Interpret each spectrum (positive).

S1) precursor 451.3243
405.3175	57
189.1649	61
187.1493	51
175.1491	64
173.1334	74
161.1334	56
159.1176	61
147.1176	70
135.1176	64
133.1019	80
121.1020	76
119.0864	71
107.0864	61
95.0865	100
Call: Best formula C30H42O3 as [M+H]+; not identified further. tR 409 s.
Peak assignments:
  405.3175 C29H41O+ (loss of CH2O2)
  189.1649 C14H21+
  187.1493 C14H19+
  175.1491 C13H19+
  173.1334 C13H17+
  161.1334 C12H17+
  119.0864 C9H11+
  107.0864 C8H11+
  95.0865 C7H11+

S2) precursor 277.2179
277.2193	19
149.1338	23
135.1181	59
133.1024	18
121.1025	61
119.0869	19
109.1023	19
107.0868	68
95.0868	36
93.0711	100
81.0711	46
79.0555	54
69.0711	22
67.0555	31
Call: FA 18:4, C18H28O2, [M+H]+ (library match). Compound class: fatty acid. tR 409 s.
Peak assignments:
  277.2193 C18H29O2+ precursor
  149.1338 C11H17+ (loss of C7H12O2)
  119.0869 C9H11+ (loss of C9H18O2)
  109.1023 C8H13+ (loss of C10H16O2)
  107.0868 C8H11+ (loss of C10H18O2)
  95.0868 C7H11+ (loss of C11H18O2)
  93.0711 C7H9+ (loss of C11H20O2)
  81.0711 C6H9+ (loss of C12H20O2)
  79.0555 C6H7+ (loss of C12H22O2)
  69.0711 C5H9+
  67.0555 C5H7+

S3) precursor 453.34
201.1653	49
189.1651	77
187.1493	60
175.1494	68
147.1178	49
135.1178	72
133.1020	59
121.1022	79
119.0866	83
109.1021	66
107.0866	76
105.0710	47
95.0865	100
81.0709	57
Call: C30H46O4, seen as [M+H-H2O]+. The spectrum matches enoxolone, CC1(C(=O)O)CCC2(C)CCC3(C)C(=CC(=O)C4C5(C)CCC(O)C(C)(C)C5CCC43C)C2C1 (MSI level 2). (Lipids and lipid-like molecules > Prenol lipids). tR 410 s.
Peak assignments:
  201.1653 C15H21+
  189.1651 C14H21+
  187.1493 C14H19+
  175.1494 C13H19+
  119.0866 C9H11+
  109.1021 C8H13+
  107.0866 C8H11+
  105.0710 C8H9+
  95.0865 C7H11+
  81.0709 C6H9+

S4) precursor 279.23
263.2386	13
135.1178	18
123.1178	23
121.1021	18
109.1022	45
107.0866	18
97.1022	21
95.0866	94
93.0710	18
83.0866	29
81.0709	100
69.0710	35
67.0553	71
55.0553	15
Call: [M+H-H2O]+ of FA 18:2;O, C18H32O3; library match, given at the level the spectrum supports. The places of the oxygens and of any double bond are not determined. Compound class: fatty acid. tR 410 s.
Peak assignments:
  109.1022 C8H13+ (loss of C10H18O2)
  107.0866 C8H11+ (loss of C10H20O2)
  97.1022 C7H13+ (loss of C11H18O2)
  95.0866 C7H11+ (loss of C11H20O2)
  93.0710 C7H9+ (loss of C11H22O2)
  83.0866 C6H11+ (loss of C12H20O2)
  81.0709 C6H9+ (loss of C12H22O2)
  69.0710 C5H9+
  67.0553 C5H7+
  55.0553 C4H7+

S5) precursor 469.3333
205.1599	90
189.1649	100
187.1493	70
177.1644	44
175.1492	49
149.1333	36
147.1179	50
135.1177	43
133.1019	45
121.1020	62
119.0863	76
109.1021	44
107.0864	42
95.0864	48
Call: [M+H]+ of C30H44O4; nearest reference CC1(C(=O)O)CCC2(C)CCC3(C)C(=C2C1)CC(=O)C1C2(C)CCC(=O)C(C)(C)C2CCC13C, or a close isomer. tR 411 s.
Peak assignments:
  189.1649 C14H21+
  187.1493 C14H19+
  177.1644 C13H21+
  175.1492 C13H19+
  149.1333 C11H17+
  119.0863 C9H11+
  109.1021 C8H13+
  107.0864 C8H11+
  95.0864 C7H11+

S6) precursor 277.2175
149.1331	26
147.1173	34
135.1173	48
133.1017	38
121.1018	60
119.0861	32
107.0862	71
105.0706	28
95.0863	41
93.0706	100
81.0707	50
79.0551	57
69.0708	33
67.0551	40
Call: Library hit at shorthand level: FA 18:4 | C18H28O2 | [M+H]+. (fatty acid). tR 413 s.
Peak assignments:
  149.1331 C11H17+ (loss of C7H12O2)
  119.0861 C9H11+ (loss of C9H18O2)
  107.0862 C8H11+ (loss of C10H18O2)
  105.0706 C8H9+ (loss of C10H20O2)
  95.0863 C7H11+ (loss of C11H18O2)
  93.0706 C7H9+ (loss of C11H20O2)
  81.0707 C6H9+ (loss of C12H20O2)
  79.0551 C6H7+ (loss of C12H22O2)
  69.0708 C5H9+
  67.0551 C5H7+

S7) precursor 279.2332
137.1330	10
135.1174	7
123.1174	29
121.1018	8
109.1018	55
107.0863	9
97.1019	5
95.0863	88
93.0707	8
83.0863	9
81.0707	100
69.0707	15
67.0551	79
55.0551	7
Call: [M+H-H2O]+ of FA 18:2;O, C18H32O3; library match, given at the level the spectrum supports. Class: fatty acid. tR 414 s.
Peak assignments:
  137.1330 C10H17+ (loss of C8H14O2)
  109.1018 C8H13+ (loss of C10H18O2)
  107.0863 C8H11+ (loss of C10H20O2)
  97.1019 C7H13+ (loss of C11H18O2)
  95.0863 C7H11+ (loss of C11H20O2)
  93.0707 C7H9+ (loss of C11H22O2)
  83.0863 C6H11+ (loss of C12H20O2)
  81.0707 C6H9+ (loss of C12H22O2)
  69.0707 C5H9+
  67.0551 C5H7+
  55.0551 C4H7+

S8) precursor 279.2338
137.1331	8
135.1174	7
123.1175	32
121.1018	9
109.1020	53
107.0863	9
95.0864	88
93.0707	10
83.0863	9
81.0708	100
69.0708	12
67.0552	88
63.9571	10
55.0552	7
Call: [M+H-H2O]+ of FA 18:2;O, C18H32O3; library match, given at the level the spectrum supports. Compound class: fatty acid. tR 417 s.
Peak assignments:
  137.1331 C10H17+ (loss of C8H14O2)
  109.1020 C8H13+ (loss of C10H18O2)
  107.0863 C8H11+ (loss of C10H20O2)
  95.0864 C7H11+ (loss of C11H20O2)
  93.0707 C7H9+ (loss of C11H22O2)
  83.0863 C6H11+ (loss of C12H20O2)
  81.0708 C6H9+ (loss of C12H22O2)
  69.0708 C5H9+
  67.0552 C5H7+
  55.0552 C4H7+

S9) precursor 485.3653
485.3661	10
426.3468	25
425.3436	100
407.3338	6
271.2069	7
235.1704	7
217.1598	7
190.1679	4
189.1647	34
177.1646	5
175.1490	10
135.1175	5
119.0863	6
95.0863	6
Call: Level 3: C31H48O4 | [M+H]+ | C1CC2C(C)(C)C(O)CCC2(C)C2C(=O)CC3=C4CC(C)(C(=O)OC)CCC4(C)CCC3(C)C12C or isomer. tR 417 s.
Peak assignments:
  485.3661 C31H49O4+ precursor
  425.3436 C29H45O2+ (loss of C2H4O2)
  407.3338 C29H43O+ (loss of C2H6O3)
  271.2069 C19H27O+
  235.1704 C15H23O2+
  217.1598 C15H21O+
  189.1647 C14H21+
  177.1646 C13H21+
  175.1490 C13H19+
  119.0863 C9H11+
  95.0863 C7H11+

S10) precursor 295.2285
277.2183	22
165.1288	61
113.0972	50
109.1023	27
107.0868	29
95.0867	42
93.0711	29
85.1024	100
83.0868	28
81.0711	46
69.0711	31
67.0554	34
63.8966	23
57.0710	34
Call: Lipid FA 18:3;O (C18H30O3, [M+H]+), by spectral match. (fatty acid). tR 418 s.
Peak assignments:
  277.2183 C18H29O2+ (loss of H2O)
  165.1288 C11H17O+ (loss of C7H14O2)
  113.0972 C7H13O+ (loss of C11H18O2)
  109.1023 C8H13+ (loss of C10H18O3)
  107.0868 C8H11+ (loss of C10H20O3)
  95.0867 C7H11+
  93.0711 C7H9+
  85.1024 C6H13+
  83.0868 C6H11+
  81.0711 C6H9+
  69.0711 C5H9+
  67.0554 C5H7+
  57.0710 C4H9+

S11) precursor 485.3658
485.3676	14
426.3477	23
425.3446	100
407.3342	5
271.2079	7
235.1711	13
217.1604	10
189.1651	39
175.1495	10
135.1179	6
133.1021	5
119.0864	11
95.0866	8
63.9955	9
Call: Level 3: C31H48O4 | [M+H]+ | COC(=O)C1(C)CCC2(C)CCC3(C)C(=C2C1)CC(=O)C1C2(C)CCC(O)C(C)(C)C2CCC13C or isomer. tR 421 s.
Peak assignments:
  485.3676 C31H49O4+ precursor
  425.3446 C29H45O2+ (loss of C2H4O2)
  407.3342 C29H43O+ (loss of C2H6O3)
  271.2079 C19H27O+
  235.1711 C15H23O2+
  217.1604 C15H21O+
  189.1651 C14H21+
  175.1495 C13H19+
  119.0864 C9H11+
  95.0866 C7H11+

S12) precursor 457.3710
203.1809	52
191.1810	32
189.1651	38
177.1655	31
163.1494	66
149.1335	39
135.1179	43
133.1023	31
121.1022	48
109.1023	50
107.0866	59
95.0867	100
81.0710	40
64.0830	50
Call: Putatively Ursolic acid (C30H48O3, [M+H]+): CC1CCC2(C(=O)O)CCC3(C)C(=CCC4C5(C)CCC(O)C(C)(C)C5CCC43C)C2C1C. Class: Prenol lipids. tR 421 s.
Peak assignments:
  203.1809 C15H23+
  191.1810 C14H23+
  189.1651 C14H21+
  177.1655 C13H21+
  163.1494 C12H19+
  149.1335 C11H17+
  109.1023 C8H13+
  107.0866 C8H11+
  95.0867 C7H11+
  81.0710 C6H9+

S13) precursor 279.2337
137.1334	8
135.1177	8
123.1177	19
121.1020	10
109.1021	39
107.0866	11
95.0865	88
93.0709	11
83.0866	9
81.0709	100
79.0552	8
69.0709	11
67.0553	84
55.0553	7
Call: Lipid FA 18:2;O (C18H32O3, [M+H-H2O]+), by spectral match. Class: fatty acid. tR 424 s.
Peak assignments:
  137.1334 C10H17+ (loss of C8H14O2)
  109.1021 C8H13+ (loss of C10H18O2)
  107.0866 C8H11+ (loss of C10H20O2)
  95.0865 C7H11+ (loss of C11H20O2)
  93.0709 C7H9+ (loss of C11H22O2)
  83.0866 C6H11+ (loss of C12H20O2)
  81.0709 C6H9+ (loss of C12H22O2)
  79.0552 C6H7+
  69.0709 C5H9+
  67.0553 C5H7+
  55.0553 C4H7+

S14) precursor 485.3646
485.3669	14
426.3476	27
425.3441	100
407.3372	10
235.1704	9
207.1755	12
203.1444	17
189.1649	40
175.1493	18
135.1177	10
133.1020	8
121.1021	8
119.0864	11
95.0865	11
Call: Level 3: C31H48O4 | [M+H]+ | COC(=O)C1(C)CCC2(C)CCC3(C)C(=C2C1)CC(=O)C1C2(C)CCC(O)C(C)(C)C2CCC13C or isomer. tR 424 s.
Peak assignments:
  485.3669 C31H49O4+ precursor
  425.3441 C29H45O2+ (loss of C2H4O2)
  235.1704 C15H23O2+
  189.1649 C14H21+
  175.1493 C13H19+
  119.0864 C9H11+
  95.0865 C7H11+

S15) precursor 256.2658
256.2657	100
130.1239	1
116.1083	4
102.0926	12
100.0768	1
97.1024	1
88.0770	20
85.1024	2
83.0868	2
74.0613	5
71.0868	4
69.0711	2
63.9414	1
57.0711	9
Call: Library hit: Palmitamide; C16H33NO; [M+H]+; CCCCCCCCCCCCCCCC(N)=O. In shorthand, FA 16:0 amide. Chain isomers are possible. Compound class: Lipids and lipid-like molecules > Fatty Acyls. tR 427 s.
Peak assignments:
  256.2657 C16H34NO+ precursor
  130.1239 C7H16NO+ (loss of C9H18)
  116.1083 C6H14NO+ (loss of C10H20)
  102.0926 C5H12NO+ (loss of C11H22)
  100.0768 C5H10NO+ (loss of C11H24)
  97.1024 C7H13+ (loss of C9H21NO)
  88.0770 C4H10NO+ (loss of C12H24)
  85.1024 C6H13+ (loss of C10H21NO)
  83.0868 C6H11+ (loss of C10H23NO)
  74.0613 C3H8NO+ (loss of C13H26)
  71.0868 C5H11+ (loss of C11H23NO)
  69.0711 C5H9+ (loss of C11H25NO)
  57.0711 C4H9+ (loss of C12H25NO)

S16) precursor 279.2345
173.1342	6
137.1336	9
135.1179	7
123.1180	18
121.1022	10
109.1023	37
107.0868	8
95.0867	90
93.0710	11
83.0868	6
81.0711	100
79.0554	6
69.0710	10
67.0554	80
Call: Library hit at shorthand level: FA 18:3 | C18H30O2 | [M+H]+. (fatty acid). tR 427 s.
Peak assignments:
  137.1336 C10H17+ (loss of C8H14O2)
  109.1023 C8H13+ (loss of C10H18O2)
  107.0868 C8H11+ (loss of C10H20O2)
  95.0867 C7H11+ (loss of C11H20O2)
  93.0710 C7H9+ (loss of C11H22O2)
  83.0868 C6H11+ (loss of C12H20O2)
  81.0711 C6H9+ (loss of C12H22O2)
  79.0554 C6H7+
  69.0710 C5H9+
  67.0554 C5H7+

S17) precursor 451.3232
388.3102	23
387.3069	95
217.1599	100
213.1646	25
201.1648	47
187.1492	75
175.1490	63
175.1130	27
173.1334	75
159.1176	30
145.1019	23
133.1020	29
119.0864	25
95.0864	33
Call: [M+H]+ of C30H42O3. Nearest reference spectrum Dysolenticin B, CC(C)=CC1C=C(C2CCC3(C)C4=CCC5C(C)(C)C(=O)CCC5(C)C4CCC23C)C(=O)O1; the fit is partial, so an isomer is as likely. Belongs to Lipids and lipid-like molecules > Prenol lipids. tR 428 s.
Peak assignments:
  387.3069 C29H39+ (loss of CH2O2 + H2O)
  217.1599 C15H21O+
  213.1646 C16H21+
  201.1648 C15H21+
  187.1492 C14H19+
  175.1490 C13H19+
  173.1334 C13H17+
  119.0864 C9H11+

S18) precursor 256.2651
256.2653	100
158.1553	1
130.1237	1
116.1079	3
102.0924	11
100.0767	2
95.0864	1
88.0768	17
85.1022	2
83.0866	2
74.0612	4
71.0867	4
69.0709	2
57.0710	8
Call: [M+H]+, C16H33NO, CCCCCCCCCCCCCCCC(N)=O, Palmitamide [level 2] In shorthand, FA 16:0 amide. Chain isomers are possible. (Lipids and lipid-like molecules > Fatty Acyls). tR 430 s.
Peak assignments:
  256.2653 C16H34NO+ precursor
  158.1553 C9H20NO+ (loss of C7H14)
  130.1237 C7H16NO+ (loss of C9H18)
  116.1079 C6H14NO+ (loss of C10H20)
  102.0924 C5H12NO+ (loss of C11H22)
  100.0767 C5H10NO+ (loss of C11H24)
  95.0864 C7H11+ (loss of C9H23NO)
  88.0768 C4H10NO+ (loss of C12H24)
  85.1022 C6H13+ (loss of C10H21NO)
  83.0866 C6H11+ (loss of C10H23NO)
  74.0612 C3H8NO+ (loss of C13H26)
  71.0867 C5H11+ (loss of C11H23NO)
  69.0709 C5H9+ (loss of C11H25NO)
  57.0710 C4H9+ (loss of C12H25NO)

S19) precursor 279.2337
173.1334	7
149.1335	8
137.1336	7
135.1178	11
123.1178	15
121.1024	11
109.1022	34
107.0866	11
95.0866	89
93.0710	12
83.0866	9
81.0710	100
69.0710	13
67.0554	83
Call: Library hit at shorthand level: FA 18:2;O | C18H32O3 | [M+H-H2O]+. Class: fatty acid. tR 430 s.
Peak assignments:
  149.1335 C11H17+ (loss of C7H14O2)
  137.1336 C10H17+ (loss of C8H14O2)
  109.1022 C8H13+ (loss of C10H18O2)
  107.0866 C8H11+ (loss of C10H20O2)
  95.0866 C7H11+ (loss of C11H20O2)
  93.0710 C7H9+ (loss of C11H22O2)
  83.0866 C6H11+ (loss of C12H20O2)
  81.0710 C6H9+ (loss of C12H22O2)
  69.0710 C5H9+
  67.0554 C5H7+

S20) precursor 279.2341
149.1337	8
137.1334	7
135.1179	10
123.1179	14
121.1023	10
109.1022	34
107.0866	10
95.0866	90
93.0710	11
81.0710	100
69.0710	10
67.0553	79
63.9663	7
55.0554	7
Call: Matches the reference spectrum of FA 18:2;O: C18H32O3, ion [M+H-H2O]+. Only the carbons, unsaturation and extra oxygens of the chain are known. Class: fatty acid. tR 434 s.
Peak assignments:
  149.1337 C11H17+ (loss of C7H14O2)
  137.1334 C10H17+ (loss of C8H14O2)
  109.1022 C8H13+ (loss of C10H18O2)
  107.0866 C8H11+ (loss of C10H20O2)
  95.0866 C7H11+ (loss of C11H20O2)
  93.0710 C7H9+ (loss of C11H22O2)
  81.0710 C6H9+ (loss of C12H22O2)
  69.0710 C5H9+
  67.0553 C5H7+
  55.0554 C4H7+

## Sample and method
Organism or sample type: Euphorbiaceae
Mass spectrometer: Q-Exactive Plus
Preparation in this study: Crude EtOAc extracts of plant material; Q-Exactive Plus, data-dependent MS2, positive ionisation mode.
Setting: New Caledonia
Method: Q-Exactive Plus, ddMS2, positive mode
Material: plant crude extract
Extract: ethyl acetate
Project: New Caledonian Euphorbiaceae part1
